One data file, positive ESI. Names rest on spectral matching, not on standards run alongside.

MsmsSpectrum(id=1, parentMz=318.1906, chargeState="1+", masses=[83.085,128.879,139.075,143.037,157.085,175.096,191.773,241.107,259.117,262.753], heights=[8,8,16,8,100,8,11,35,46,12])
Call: Ion formula C15H28NO6+; adduct and structure open. Confidence 1.00. Elutes at 4.7 min.
Annotated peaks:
  83.085 C6H11+
  139.075 C8H11O2+ (loss of C7H17NO4)
  157.085 C8H13O3+ (loss of C7H15NO3)
  175.096 C8H15O4+ (loss of C7H13NO2)
  241.107 C12H17O5+ (loss of C3H11NO)
  259.117 C12H19O6+ (loss of C3H9N)

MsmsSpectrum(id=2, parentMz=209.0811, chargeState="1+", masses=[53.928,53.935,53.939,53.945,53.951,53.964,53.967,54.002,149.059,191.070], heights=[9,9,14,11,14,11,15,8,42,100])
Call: Likely formula C11H12O4 ([M+H]+, ion C11H13O4+). Confidence 0.90. Elutes at 4.9 min.
Annotated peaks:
  149.059 C9H9O2+ (loss of C2H4O2)
  191.070 C11H11O3+ (loss of H2O)

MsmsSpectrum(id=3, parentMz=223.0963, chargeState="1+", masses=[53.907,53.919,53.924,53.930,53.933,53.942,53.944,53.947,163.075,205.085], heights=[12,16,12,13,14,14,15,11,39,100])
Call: Ion formula C12H15O4+; adduct and structure open. Confidence 0.99. Elutes at 5.0 min.
Annotated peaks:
  163.075 C10H11O2+ (loss of C2H4O2)
  205.085 C12H13O3+ (loss of H2O)

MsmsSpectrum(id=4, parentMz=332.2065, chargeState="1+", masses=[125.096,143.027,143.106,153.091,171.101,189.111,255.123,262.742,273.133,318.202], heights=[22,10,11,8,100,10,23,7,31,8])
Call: Ion formula C16H30NO6+; adduct and structure open. Confidence 1.00. Elutes at 5.3 min.
Annotated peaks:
  125.096 C8H13O+
  143.106 C8H15O2+ (loss of C8H15NO4)
  153.091 C9H13O2+ (loss of C7H17NO4)
  171.101 C9H15O3+ (loss of C7H15NO3)
  189.111 C9H17O4+ (loss of C7H13NO2)
  273.133 C13H21O6+ (loss of C3H9N)

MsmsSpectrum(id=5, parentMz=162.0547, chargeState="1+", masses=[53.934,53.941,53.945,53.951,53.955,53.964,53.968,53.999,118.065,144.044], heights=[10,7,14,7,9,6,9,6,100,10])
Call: Likely formula C9H7NO2 ([M+H]+, ion C9H8NO2+). Confidence 0.97. Elutes at 5.3 min.
Annotated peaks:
  118.065 C8H8N+ (loss of CO2)
  144.044 C9H6NO+ (loss of H2O)
Ranked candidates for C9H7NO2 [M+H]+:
  Indole-3-carboxylic acid, O=C(O)c1c[nH]c2ccccc12, p=24%
  Indole-5-carboxylic acid, O=C(O)c1ccc2[nH]ccc2c1, p=7%
  something else, p=69%

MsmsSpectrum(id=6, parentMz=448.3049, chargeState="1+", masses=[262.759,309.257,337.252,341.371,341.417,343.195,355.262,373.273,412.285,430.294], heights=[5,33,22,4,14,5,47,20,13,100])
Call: Likely formula C26H41NO5 ([M+H]+, ion C26H42NO5+). Likely class: Steroids and steroid derivatives. Confidence 0.92. Elutes at 9.1 min.
Annotated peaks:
  309.257 C23H33+ (loss of C3H9NO5)
  337.252 C24H33O+ (loss of C2H9NO4)
  355.262 C24H35O2+ (loss of C2H7NO3)
  373.273 C24H37O3+ (loss of C2H5NO2)
  412.285 C26H38NO3+ (loss of 2 H2O)
  430.294 C26H40NO4+ (loss of H2O)
Ranked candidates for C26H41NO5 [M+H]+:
  CC(CCC(=O)NCC(=O)O)C1CCC2C3CCC4CC(O)CCC4(C)C3CC(=O)C12C (in silico), p=18%
  something else, p=82%

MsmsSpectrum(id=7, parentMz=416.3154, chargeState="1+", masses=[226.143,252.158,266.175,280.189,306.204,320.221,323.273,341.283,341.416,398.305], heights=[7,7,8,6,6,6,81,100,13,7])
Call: Level 2: Glycolithocholic acid | C26H43NO4 | [M+H-H2O]+ | CC(CCC(=O)NCC(=O)O)C1CCC2C3CCC4CC(O)CCC4(C)C3CCC12C. Elutes at 9.4 min.
Annotated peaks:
  226.143 C12H20NO3+ (loss of C14H22)
  266.175 C15H24NO3+ (loss of C11H18)
  280.189 C16H26NO3+ (loss of C10H16)
  320.221 C19H30NO3+ (loss of C7H12)
  323.273 C24H35+ (loss of C2H7NO3)
  341.283 C24H37O+ (loss of C2H5NO2)
  398.305 C26H40NO2+ (loss of H2O)

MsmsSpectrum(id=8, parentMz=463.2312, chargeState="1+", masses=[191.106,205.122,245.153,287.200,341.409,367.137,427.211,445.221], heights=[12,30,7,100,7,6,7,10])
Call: Ion formula C25H35O8+; adduct and structure open. Confidence 1.00. Elutes at 9.5 min.
Annotated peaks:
  191.106 C12H15O2+
  205.122 C13H17O2+
  245.153 C16H21O2+
  287.200 C19H27O2+ (loss of C6H8O6)
  367.137 C18H23O8+ (loss of C7H12)
  427.211 C25H31O6+ (loss of 2 H2O)
  445.221 C25H33O7+ (loss of H2O)

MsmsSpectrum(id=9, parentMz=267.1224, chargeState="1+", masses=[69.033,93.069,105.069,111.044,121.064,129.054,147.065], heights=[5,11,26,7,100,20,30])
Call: Ion formula C14H19O5+; adduct and structure open. Confidence 0.99. Elutes at 9.5 min.
Annotated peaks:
  69.033 C4H5O+ (loss of C10H14O4)
  93.069 C7H9+ (loss of C7H10O5)
  105.069 C8H9+ (loss of C6H10O5)
  111.044 C6H7O2+ (loss of C8H12O3)
  121.064 C8H9O+ (loss of C6H10O4)
  129.054 C6H9O3+ (loss of C8H10O2)
  147.065 C6H11O4+ (loss of C8H8O)

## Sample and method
Organism: Homo sapiens
MS platform: LTQ Orbitrap
This injection: material: urine; treatment: blueberry (Vaccinium corymbosum) supplement; time: 120 min; method: positive ionization, DDA, LTQ Orbitrap
Study: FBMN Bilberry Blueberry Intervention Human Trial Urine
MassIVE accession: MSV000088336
